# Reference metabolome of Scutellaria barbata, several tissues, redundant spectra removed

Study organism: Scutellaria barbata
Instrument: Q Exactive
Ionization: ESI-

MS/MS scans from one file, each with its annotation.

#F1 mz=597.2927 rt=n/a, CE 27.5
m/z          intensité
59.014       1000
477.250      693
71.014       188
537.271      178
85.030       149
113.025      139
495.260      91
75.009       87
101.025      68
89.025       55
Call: Composition C30H45O12-; not identified further.
Annotated peaks: 537.271 C28H41O10- (C2H4O2 lost); 495.260 C26H39O9- (C4H6O3 lost); 477.250 C26H37O8- (C4H8O4 lost); 113.025 C5H5O3-; 101.025 C4H5O3-; 89.025 C3H5O3-; 85.030 C4H5O2-; 75.009 C2H3O3-; 71.014 C3H3O2-; 59.014 C2H3O2-

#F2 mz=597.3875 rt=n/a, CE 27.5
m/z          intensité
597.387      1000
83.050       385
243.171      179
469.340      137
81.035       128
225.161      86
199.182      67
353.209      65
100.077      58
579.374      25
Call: C30H53N4O8-; most likely C30H54N4O8 as [M-H]-. No structure assigned. Likely class: Fatty Acyls.
Annotated peaks: 597.387 precursor; 469.340 C24H45N4O5- (C6H8O3 lost); 353.209 C18H29N2O5-; 243.171 C12H23N2O3-; 225.161 C12H21N2O2-; 199.182 C11H23N2O-; 100.077 C5H10NO-; 83.050 C5H7O-; 81.035 C5H5O-
Structure candidates for C30H54N4O8 [M-H]-, most likely first: O=C(O)CCCCC(=O)NCCCCCCNC(=O)CCCCC(=O)NCCCCCCNC(=O)CCCCC(=O)O (in silico): 16%; O=C(O)CCCCCNC(=O)CCCCCNC(=O)CCCCCNC(=O)CCCCCNC(=O)CCCCC(=O)O: 7%; other: 77%

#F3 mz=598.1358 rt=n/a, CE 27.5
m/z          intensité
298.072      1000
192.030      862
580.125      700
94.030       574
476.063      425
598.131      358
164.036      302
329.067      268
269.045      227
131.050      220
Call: Formula only (level 4): C32H25NO11, [M-H]-.
Annotated peaks: 598.131 precursor; 580.125 C32H22NO10- (H2O lost); 476.063 C24H14NO10- (C8H10O lost); 329.067 C17H13O7-; 298.072 C16H12NO5-; 269.045 C15H9O5-; 192.030 C9H6NO4-; 164.036 C8H6NO3-; 131.050 C9H7O-; 94.030 C5H4NO-

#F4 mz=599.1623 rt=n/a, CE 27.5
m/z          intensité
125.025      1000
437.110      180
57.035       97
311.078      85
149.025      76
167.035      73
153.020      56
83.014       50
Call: C26H31O16-; most likely C26H32O16 as [M-H]-. No structure assigned.
Annotated peaks: 437.110 C20H21O11- (C6H10O5 lost); 311.078 C14H15O8-; 167.035 C8H7O4-; 153.020 C7H5O4-; 149.025 C8H5O3-; 125.025 C6H5O3-; 83.014 C4H3O2-; 57.035 C3H5O-

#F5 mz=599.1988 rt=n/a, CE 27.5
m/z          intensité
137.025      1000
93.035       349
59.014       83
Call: Ion formula probably C27H35O15-.
Annotated peaks: 137.025 C7H5O3-; 93.035 C6H5O-; 59.014 C2H3O2-

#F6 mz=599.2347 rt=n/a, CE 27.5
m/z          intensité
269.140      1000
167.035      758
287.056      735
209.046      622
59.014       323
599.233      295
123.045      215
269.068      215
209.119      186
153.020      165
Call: Ion formula probably C28H39O14-.
Annotated peaks: 599.233 precursor; 287.056 C15H11O6-; 269.140 C14H21O5-; 269.068 C12H13O7-; 209.119 C12H17O3-; 209.046 C10H9O5-; 167.035 C8H7O4-; 153.020 C7H5O4-; 123.045 C7H7O2-; 59.014 C2H3O2-

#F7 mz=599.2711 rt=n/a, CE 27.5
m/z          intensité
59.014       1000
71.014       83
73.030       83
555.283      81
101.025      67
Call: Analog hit: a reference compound | C=C1CCC2C(C)(COC3OC(COC(=O)CC(=O)O)C(O)C(O)C3O)CCCC2(C)C1CCC1=CCOC1=O | [M-H]- | delta +34.0055 | +H2O2. So [M-H]- of C29H44O13. The link is tentative.
Annotated peaks: 101.025 C4H5O3-; 73.030 C3H5O2-; 71.014 C3H3O2-; 59.014 C2H3O2-

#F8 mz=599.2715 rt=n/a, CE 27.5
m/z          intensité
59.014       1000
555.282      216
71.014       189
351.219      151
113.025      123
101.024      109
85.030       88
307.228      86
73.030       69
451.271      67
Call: C29H43O13-; most likely C29H44O13 as [M-H]-. No structure assigned.
Annotated peaks: 555.282 C28H43O11- (CO2 lost); 451.271 C25H39O7- (C4H4O6 lost); 351.219 C20H31O5-; 307.228 C19H31O3-; 113.025 C5H5O3-; 101.024 C4H5O3-; 85.030 C4H5O2-; 73.030 C3H5O2-; 71.014 C3H3O2-; 59.014 C2H3O2-

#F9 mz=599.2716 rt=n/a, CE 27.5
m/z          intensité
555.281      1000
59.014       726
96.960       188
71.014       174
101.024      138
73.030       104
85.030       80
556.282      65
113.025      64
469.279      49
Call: C29H43O13-; most likely C29H44O13 as [M-H]-. No structure assigned.
Annotated peaks: 555.281 C28H43O11- (CO2 lost); 113.025 C5H5O3-; 101.024 C4H5O3-; 85.030 C4H5O2-; 73.030 C3H5O2-; 71.014 C3H3O2-; 59.014 C2H3O2-

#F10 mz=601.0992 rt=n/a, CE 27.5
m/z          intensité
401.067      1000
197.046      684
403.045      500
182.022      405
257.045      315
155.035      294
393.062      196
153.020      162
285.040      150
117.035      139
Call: Composition C31H21O13-; not identified further.
Annotated peaks: 401.067 C23H13O7-; 393.062 C21H13O8-; 285.040 C15H9O6-; 257.045 C14H9O5-; 197.046 C9H9O5-; 182.022 C8H6O5-•; 155.035 C7H7O4-; 153.020 C7H5O4-; 117.035 C8H5O-

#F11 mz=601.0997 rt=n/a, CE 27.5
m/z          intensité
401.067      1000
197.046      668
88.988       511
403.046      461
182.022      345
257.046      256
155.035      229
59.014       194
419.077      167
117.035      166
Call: Composition C31H21O13-; not identified further.
Annotated peaks: 419.077 C23H15O8- (C8H6O5 lost); 401.067 C23H13O7-; 257.046 C14H9O5-; 197.046 C9H9O5-; 182.022 C8H6O5-•; 155.035 C7H7O4-; 117.035 C8H5O-; 88.988 C2HO4-; 59.014 C2H3O2-

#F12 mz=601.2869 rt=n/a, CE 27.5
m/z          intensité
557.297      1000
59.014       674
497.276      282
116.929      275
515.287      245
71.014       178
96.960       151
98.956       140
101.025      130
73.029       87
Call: Level 3: related to the [M-H]- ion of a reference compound, C=C1C(OC2OC(CO)C(O)C(O)C2O)CC2C(C)(C)C(O)CCC2(C)C1CCC(C)=CCOC(=O)CC(=O)O, with +O2 (+31.9898 Da). Ion C29H45O13-, neutral C29H46O13. The scaffold is a hypothesis.
Annotated peaks: 557.297 C28H45O11- (CO2 lost); 515.287 C26H43O10- (C3H2O3 lost); 497.276 C26H41O9- (C3H4O4 lost); 101.025 C4H5O3-; 73.029 C3H5O2-; 71.014 C3H3O2-; 59.014 C2H3O2-
